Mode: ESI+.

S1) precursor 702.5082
95.0574   108
107.0583   52
123.0910   57
154.9869   86
225.2050   61
263.2242   104 C17H29NO+•
264.2240   44
337.2657   95
338.2663   49
339.2775   72
561.4855   1000 C36H65O4+
562.4879   537
563.4961   150
600.5078   76
601.5151   649
602.5181   196
603.5366   119
604.5421   53
Interpretation: Lipid: PE 33:2 (C38H72NO8P, [M+H]+). Sum composition; the individual chains are not resolved. Retention 6.2 min.

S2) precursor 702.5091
95.0566   47
97.0720   41
109.0742   78
121.0744   44
149.1073   51
151.1260   55
154.9901   48 C6H4O3P+
225.2062   101
263.2228   57 C14H31O4+
264.2254   71
265.2352   55
337.2644   90
339.2756   57
561.4846   1000
562.4908   494
563.4954   128
599.5029   40
600.5016   52 C38H66NO4+
601.5109   684
602.5170   286
603.5278   70
Interpretation: PE 33:2, C38H72NO8P, [M+H]+; phosphatidylethanolamine by its class-specific fragments. Retention 6.2 min.

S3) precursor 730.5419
81.0380   62
95.0564   85
109.0739   48
137.1092   55
263.2191   49
306.2654   64 C16H36NO4+
327.2787   69
337.2628   68
587.5023   391 C38H67O4+
588.5041   184
589.5178   1000 C38H69O4+
590.5204   490
591.5231   149
727.4561   46
Interpretation: phosphatidylethanolamine; PE 35:2; C40H76NO8P; [M+H]+. Retention 6.3 min.

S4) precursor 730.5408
81.0395   53
109.0731   83
123.0918   51
263.2231   78 C14H31O4+
337.2651   44
587.5030   341 C38H67O4+
588.5050   188
589.5173   1000 C38H69O4+
590.5208   355
591.5215   114
727.4668   46
Interpretation: [M+H]+ of PE 35:2, C40H76NO8P (rule-based lipid annotation). Retention 6.3 min.

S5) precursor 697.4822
81.0388   63
95.0564   109
109.0742   84
123.0914   66
137.1083   48
154.9882   75
245.2106   69 C14H29O3+
263.2230   200 C14H31O4+
337.2650   212
338.2659   43
561.4864   45 C36H65O4+
599.5038   1000 C39H67O4+ loss of H3PO4
600.5067   451
601.5131   156
Interpretation: Ion C39H70O8P+, likely [M+H]+ of C39H69O8P; structure open. Retention 6.3 min.

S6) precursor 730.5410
81.0393   41
95.0551   57
109.0746   109
121.0755   53
123.0915   41
251.2253   42
253.2375   52
263.2240   40
306.2664   53
337.2607   79
587.5013   441 C38H67O4+
588.5044   257
589.5178   1000 C38H69O4+
590.5198   412
591.5277   101
Interpretation: Lipid: PE 35:2 (C40H76NO8P, [M+H]+). Retention 6.3 min.

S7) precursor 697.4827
81.0393   60
95.0568   96
109.0739   88
121.0752   42
123.0913   58
137.1083   68
154.9888   72 C6H4O3P+
163.1264   42
175.1276   43
245.2114   60 C14H29O3+
263.2230   205 C14H31O4+
264.2265   53
337.2636   209
338.2668   42
561.4853   66 C36H65O4+
599.5033   1000 C39H67O4+ loss of H3PO4
600.5060   489
601.5132   167
Interpretation: Ion C39H70O8P+, likely [M+H]+ of C39H69O8P; structure open. Retention 6.3 min.

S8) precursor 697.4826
81.0393   68
95.0568   96
109.0749   83
123.0906   68
133.0767   48
147.0930   40
154.9879   78
161.1108   45
175.1292   45
245.2093   68
263.2231   214 C14H31O4+
264.2270   45
337.2635   214
338.2643   42
561.4866   51 C36H65O4+
599.5021   1000 C39H67O4+ loss of H3PO4
600.5054   468
601.5132   152
602.5182   44
Interpretation: Ion C39H70O8P+, likely [M+H]+ of C39H69O8P; structure open. Retention 6.4 min.

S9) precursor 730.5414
123.0935   53
184.0532   51
263.2224   135 C14H31O4+
306.2718   60
327.2777   44
337.2645   41
491.3693   40
531.4006   51
587.5022   560 C38H67O4+
588.5078   221
589.5180   1000 C38H69O4+
590.5208   395
591.5245   146
727.4617   46
Interpretation: Fragments are those of a phosphatidylethanolamine. Mass fits PE 35:2, C40H76NO8P, as [M+H]+. Retention 6.4 min.

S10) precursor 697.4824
81.0388   53
95.0568   71
109.0734   80
121.0752   58
123.0914   59
137.1095   42
154.9868   47
161.1103   43
245.2116   64 C14H29O3+
263.2227   216 C14H31O4+
264.2266   41
337.2641   203
338.2680   42
561.4877   50 C36H65O4+
599.5027   1000 C39H67O4+ loss of H3PO4
600.5058   470
601.5137   148
602.5203   58
Interpretation: Ion C39H70O8P+, likely [M+H]+ of C39H69O8P; structure open. Class: Glycerophospholipids. Retention 6.4 min.

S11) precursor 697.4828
81.0390   51
95.0569   87
109.0740   76
123.0909   55
154.9879   65
161.1101   50
163.1253   43
245.2118   52 C14H29O3+
263.2232   174
337.2639   182
338.2673   41
599.5023   1000 C39H67O4+ loss of H3PO4
600.5057   429
601.5146   167
602.5178   45
Interpretation: Ion C39H70O8P+, likely [M+H]+ of C39H69O8P; structure open. Class: Glycerophospholipids. Retention 6.4 min.

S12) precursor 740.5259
95.0553   42
121.0761   49
123.0904   41
142.9238   66
163.9860   69
263.2228   80 C14H31O4+
337.2643   75
461.2005   346
462.2055   78
599.5034   1000 C39H67O4+
600.5052   528
601.5161   164 C39H69O4+
602.5195   55
603.5353   376 C39H71O4+
604.5377   90
740.5217   45 precursor
Interpretation: PE 36:4, C41H74NO8P, [M+H]+; phosphatidylethanolamine by its class-specific fragments. Sum composition; the individual chains are not resolved. Retention 6.6 min.

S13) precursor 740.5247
95.0558   45
109.0724   41
137.1089   54
142.9245   80
163.9874   127
184.0544   43
263.2224   83 C14H31O4+
265.2381   54
306.2673   99
337.2610   40
461.1990   397
462.2028   81
577.5190   48 C37H69O4+
599.5022   1000 C39H67O4+
600.5076   517
601.5139   241
602.5194   68
603.5353   527 C39H71O4+
604.5365   153
697.4917   49
740.5282   68 precursor
Interpretation: PE 36:4, C41H74NO8P, [M+H]+; phosphatidylethanolamine by its class-specific fragments. Retention 6.7 min.

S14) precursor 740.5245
81.0385   41
95.0566   74
109.0744   57
120.9395   65
123.0925   54
124.9114   56
142.9249   57
163.9858   135
263.2231   121 C14H31O4+
265.2399   98
306.2679   89
337.2614   61
339.2812   49
461.1998   352
462.2023   92
599.5034   1000 C39H67O4+
600.5065   471
601.5142   275
602.5154   51
603.5331   738 C39H71O4+
604.5367   195
740.5217   78 precursor
Interpretation: PE 36:4, C41H74NO8P, [M+H]+; phosphatidylethanolamine by its class-specific fragments. Retention 6.7 min.

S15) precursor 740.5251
95.0568   77
109.0732   63
120.9412   58
123.0927   48
135.0923   55
163.1248   49
163.9863   152
263.2208   94 C14H31O4+
265.2404   82
306.2668   52
337.2624   60
461.2007   429
462.1983   68
577.5187   82 C37H69O4+
599.5027   1000 C39H67O4+
600.5059   485
601.5135   197
602.5130   87
603.5350   991 C39H71O4+
604.5363   303
697.4811   64 C39H70O8P+ loss of C2H5N
740.5216   80 precursor
Interpretation: Ion formula C41H75NO8P+; adduct and structure open. Retention 6.7 min.

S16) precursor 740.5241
83.0546   46
95.0562   40
109.0741   50
120.9399   45
124.9119   43
142.9246   49
163.9866   168
263.2212   70 C14H31O4+
265.2376   72
337.2647   48
339.2834   76
461.2010   266
462.2013   72
577.5207   53 C37H69O4+
599.5009   697 C39H67O4+
600.5047   294
601.5114   147
602.5209   49
603.5342   1000 C39H71O4+
604.5377   252
740.5205   64 precursor
Interpretation: Lipid: PE 36:4 (C41H74NO8P, [M+H]+). Retention 6.8 min.

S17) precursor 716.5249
81.0391   56
95.0564   80
109.0737   81
120.9393   120
123.0917   64
137.1085   45
239.2208   104
263.2232   110 C17H29NO+•
313.2630   50
337.2643   53
439.2188   48
575.5026   1000 C37H67O4+
576.5053   469
577.5164   770 C37H69O4+
578.5193   265
579.5260   47
599.5034   565
600.5059   200
601.5141   64
621.4854   663 C34H70O7P+ loss of C5H5NO
622.4857   193
623.4994   46 C34H72O7P+ loss of C5H3NO
Interpretation: Level 3: PE 34:2 | C39H74NO8P | [M+H]+. Retention 6.8 min.

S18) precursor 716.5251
95.0561   45
109.0739   53
120.9398   42
239.2217   71
263.2225   62 C14H31O4+
306.2663   45
337.2646   43
575.5027   1000 C37H67O4+
576.5052   436
577.5164   352 C37H69O4+
578.5199   96
599.5020   203
600.5057   65
621.4855   227 C34H70O7P+ loss of C5H5NO
622.4886   74
Interpretation: Level 3: PE 34:2 | C39H74NO8P | [M+H]+. Retention 6.8 min.

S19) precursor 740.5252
95.0567   79
120.9404   208
163.9867   698
263.2234   80
265.2386   113
308.2831   65
339.2794   66
461.2007   238
575.5049   232 C37H67O4+
576.5074   124
577.5152   78
597.4846   367
598.4868   115
599.5024   582 C39H67O4+
600.5057   224
601.5185   191 C39H69O4+
603.5341   1000 C39H71O4+
604.5356   214
695.4631   212 C39H68O8P+ loss of C2H7N
696.4619   94 C38H67NO8P+ loss of C3H8
738.5080   450
740.5241   102 precursor
Interpretation: PE 36:4, C41H74NO8P, [M+H]+; phosphatidylethanolamine by its class-specific fragments. Retention 6.8 min.

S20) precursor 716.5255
95.0568   48
109.0741   45
239.2218   55
263.2228   68 C14H31O4+
306.2674   47
575.5024   1000 C37H67O4+
576.5058   457
577.5148   217
578.5207   63
599.5040   87
621.4852   93 C34H70O7P+ loss of C5H5NO
Interpretation: Fragments are those of a phosphatidylethanolamine. Mass fits PE 34:2, C39H74NO8P, as [M+H]+. Retention 6.8 min.

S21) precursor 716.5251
95.0570   52
239.2215   59
263.2228   62 C14H31O4+
306.2675   44
575.5026   1000 C37H67O4+
576.5060   439
577.5132   152
578.5186   46
599.5025   43
621.4850   59 C34H70O7P+ loss of C5H5NO
Interpretation: Lipid: PE 34:2 (C39H74NO8P, [M+H]+). Retention 6.9 min.

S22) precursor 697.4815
95.0571   76
109.0749   81
121.0748   56
123.0913   51
133.0752   42
137.1089   52
149.1098   47
154.9882   86
161.1114   40
175.1267   49
245.2106   48 C14H29O3+
263.2232   210
337.2634   170
355.0555   43
575.5062   41 C37H67O4+
597.4869   302 C39H65O4+ loss of H5O4P
598.4867   89
599.5017   1000 C39H67O4+ loss of H3PO4
600.5056   499
601.5151   194
602.5215   48
695.4750   44
Interpretation: Ion C39H70O8P+, likely [M+H]+ of C39H69O8P; structure open. Retention 6.9 min.

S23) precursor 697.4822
81.0392   45
95.0570   117
109.0733   71
123.0898   52
135.0916   44
154.9879   97
163.1252   48
175.1273   45
245.2119   76 C14H29O3+
263.2231   267 C14H31O4+
264.2265   82
337.2648   221
338.2666   50
541.4571   46
575.5041   51 C37H67O4+
597.4854   484 C39H65O4+ loss of H5O4P
598.4899   194
599.5024   1000 C39H67O4+ loss of H3PO4
600.5068   473
601.5135   196
602.5184   55
695.4637   131
Interpretation: Ion C39H70O8P+, likely [M+H]+ of C39H69O8P; structure open. Class: Glycerophospholipids. Retention 6.9 min.

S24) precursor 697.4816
81.0403   51
95.0558   110
109.0731   53
121.0747   52
123.0912   60
154.9895   62 C6H4O3P+
161.1091   56
172.9998   52 C6H6O4P+
245.2112   94 C14H29O3+
263.2220   212 C14H31O4+
337.2624   196
338.2693   50
523.4523   54 C36H59O2+
541.4562   75
575.4973   47
597.4854   554 C39H65O4+ loss of H5O4P
598.4883   228
599.5014   1000 C39H67O4+ loss of H3PO4
600.5040   489
601.5159   210 C39H69O4+ loss of HO4P
602.5124   42
695.4656   115
Interpretation: Ion C39H70O8P+, likely [M+H]+ of C39H69O8P; structure open. Class: Glycerophospholipids. Retention 7.0 min.

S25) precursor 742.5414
95.0567   59
109.0745   41
120.9401   53
163.9868   125
263.2227   70 C14H31O4+
265.2397   89
339.2808   41
576.5053   56
598.4881   73
599.5021   98 C39H67O4+
601.5190   1000 C39H69O4+
602.5233   470
603.5330   462 C39H71O4+
604.5348   165
696.4681   42
739.5111   71
Interpretation: [M+H]+ of PE 36:3, C41H76NO8P (rule-based lipid annotation). Retention 7.0 min.

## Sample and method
Instrument: impact HD
Run details: run type: pooled QC
Study: Mount Pisgah Mushrooms 2019 Samples
MassIVE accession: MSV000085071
